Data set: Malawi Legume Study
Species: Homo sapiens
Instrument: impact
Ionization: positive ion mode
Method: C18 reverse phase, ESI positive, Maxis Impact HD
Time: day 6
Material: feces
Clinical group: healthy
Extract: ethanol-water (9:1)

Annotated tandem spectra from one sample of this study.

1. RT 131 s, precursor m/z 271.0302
mz = 156.010; h = 100
mz = 271.031; h = 56; ion = precursor
mz = 92.050; h = 19; ion = C6H6N+ (C3H5N3O2S2 lost)
mz = 157.013; h = 18
mz = 108.045; h = 14; ion = C6H6NO+ (C3H5N3OS2 lost)
mz = 150.035; h = 3
mz = 109.048; h = 3
Level 2: sulfamethizole | C9H10N4O2S2 | [M+H]+ | Cc1nnc(NS(=O)(=O)c2ccc(N)cc2)s1

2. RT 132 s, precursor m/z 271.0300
mz = 156.010; h = 100
mz = 271.030; h = 50; ion = precursor
mz = 108.045; h = 12; ion = C6H6NO+ (C3H5N3OS2 lost)
mz = 92.051; h = 12
mz = 157.014; h = 8
mz = 116.029; h = 6; ion = C3H6N3S+ (C6H5NO2S lost)
Neutral formula C9H10N4O2S2 ([M+H]+); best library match sulfamethizole, SMILES Cc1nnc(NS(=O)(=O)c2ccc(N)cc2)s1.

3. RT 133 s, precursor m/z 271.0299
mz = 156.010; h = 100; ion = C6H6NO2S+ (C3H5N3S lost)
mz = 271.030; h = 51; ion = precursor
mz = 108.045; h = 13; ion = C6H6NO+ (C3H5N3OS2 lost)
mz = 92.051; h = 9; ion = C6H6N+ (C3H5N3O2S2 lost)
mz = 157.012; h = 6
mz = 116.027; h = 5; ion = C3H6N3S+ (C6H5NO2S lost)
mz = 158.007; h = 3
Level 2: sulfamethizole | C9H10N4O2S2 | [M+H]+ | Cc1nnc(NS(=O)(=O)c2ccc(N)cc2)s1

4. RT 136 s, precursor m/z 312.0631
mz = 312.063; h = 100; ion = precursor
mz = 198.020; h = 26
mz = 134.061; h = 15; ion = C8H8NO+ (C4H6N2O4S lost)
mz = 161.082; h = 13
mz = 294.054; h = 12; ion = C12H12N3O4S+ (H2O lost)
mz = 204.076; h = 8; ion = C10H10N3O2+ (C2H4O3S lost)
mz = 189.087; h = 6
mz = 146.059; h = 6; ion = C9H8NO+ (C3H6N2O4S lost)
mz = 162.067; h = 6; ion = C8H8N3O+ (C4H6O4S lost)
mz = 188.078; h = 5
mz = 108.041; h = 5
mz = 136.078; h = 4
mz = 202.092; h = 4
mz = 296.070; h = 3
mz = 149.062; h = 3
mz = 150.050; h = 3; ion = C3H8N3O4+ (C9H6OS lost)
mz = 93.033; h = 3; ion = C6H5O+
mz = 174.055; h = 3; ion = C10H8NO2+ (C2H6N2O3S lost)
mz = 156.004; h = 3; ion = C4H2N3O4+ (C8H12OS lost)
mz = 275.036; h = 3
mz = 199.027; h = 3
mz = 231.096; h = 3
mz = 184.016; h = 3; ion = C6H6N3O2S+ (C6H8O3 lost)
mz = 143.059; h = 3
mz = 160.088; h = 3
mz = 193.091; h = 3
mz = 165.065; h = 3; ion = C8H9N2O2+ (C4H5NO3S lost)
mz = 245.088; h = 3
mz = 133.989; h = 2; ion = C3H4NO3S+ (C9H10N2O2 lost)
mz = 147.009; h = 2
mz = 123.055; h = 2; ion = C6H7N2O+ (C6H7NO4S lost)
mz = 132.068; h = 2
mz = 203.095; h = 2
mz = 93.059; h = 2
mz = 173.056; h = 2; ion = C6H9N2O4+ (C6H5NOS lost)
mz = 216.262; h = 2
Ion C12H14N3O5S+, likely [M+H]+ of C12H13N3O5S; structure open.
Chance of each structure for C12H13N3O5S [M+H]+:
0.45 N4-acetyl-5-hydroxysulfamethoxazole*, CC(=O)Nc1ccc(S(=O)(=O)Nc2cc(CO)on2)cc1
0.08 COc1cc(NS(=O)(=O)c2ccc(NC(C)=O)cc2)no1 (in silico)
0.47 not listed

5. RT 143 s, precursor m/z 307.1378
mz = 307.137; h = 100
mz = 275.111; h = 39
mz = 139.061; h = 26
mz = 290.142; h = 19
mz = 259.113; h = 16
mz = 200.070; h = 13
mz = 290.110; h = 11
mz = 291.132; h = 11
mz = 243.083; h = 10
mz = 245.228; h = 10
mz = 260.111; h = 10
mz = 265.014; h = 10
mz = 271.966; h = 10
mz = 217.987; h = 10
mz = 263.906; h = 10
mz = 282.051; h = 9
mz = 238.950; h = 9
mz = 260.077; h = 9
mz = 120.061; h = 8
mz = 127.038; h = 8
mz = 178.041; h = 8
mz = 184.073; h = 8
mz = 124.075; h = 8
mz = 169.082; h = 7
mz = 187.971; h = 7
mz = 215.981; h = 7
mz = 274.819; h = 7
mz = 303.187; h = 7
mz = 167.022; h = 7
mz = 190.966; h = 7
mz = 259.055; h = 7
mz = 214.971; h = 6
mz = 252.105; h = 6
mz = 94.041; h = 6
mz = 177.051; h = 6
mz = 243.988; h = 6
No annotation.
